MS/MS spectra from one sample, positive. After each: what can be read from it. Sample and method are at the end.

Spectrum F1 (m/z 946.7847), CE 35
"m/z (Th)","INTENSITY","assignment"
"95.085","18","C7H11+"
"119.085","12","C9H11+"
"133.100","11",""
"203.179","26","C15H23+"
"269.226","16","C20H29+"
"287.237","14","C20H31O+"
"315.302","10",""
"339.289","29","C21H39O3+"
"625.518","100","C41H69O4+"
"647.501","19","C43H67O4+"
Call: Tentative composition C61H104NO6+. Retention time: 704 s.

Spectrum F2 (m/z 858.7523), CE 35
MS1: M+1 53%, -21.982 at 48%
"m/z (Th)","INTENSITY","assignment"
"133.085","44",""
"428.371","67","C25H50NO4+"
"429.375","75",""
"430.377","37",""
"559.471","62","C36H63O4+"
"561.486","100","C36H65O4+"
"563.503","50","C36H67O4+"
"573.486","44","C37H65O4+"
"587.503","41","C38H67O4+"
"601.518","38","C39H69O4+"
Call: Ion formula C54H100NO6+; adduct and structure open. Retention time: 711 s.

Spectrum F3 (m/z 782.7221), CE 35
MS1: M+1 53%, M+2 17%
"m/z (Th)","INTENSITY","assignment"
"95.085","7","C7H11+"
"96.088","2",""
"97.101","3",""
"109.101","4",""
"123.116","4",""
"509.456","4",""
"510.459","4",""
"523.471","49","C33H63O4+"
"524.475","100",""
"538.489","5",""
Call: triacylglycerol; TG 45:0; C48H92O6; [M+NH4]+. Retention time: 712 s.

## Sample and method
Organism: Homo sapiens
Mass spectrometer: Obitrap ID-X Tribrid
Run details: time: 219 days post-mortem; clinical group: deceased body donor; decomposition stage: Skeletonised; method: reversed-phase C18, positive ESI, lipidomics; material: tibial bone
Project: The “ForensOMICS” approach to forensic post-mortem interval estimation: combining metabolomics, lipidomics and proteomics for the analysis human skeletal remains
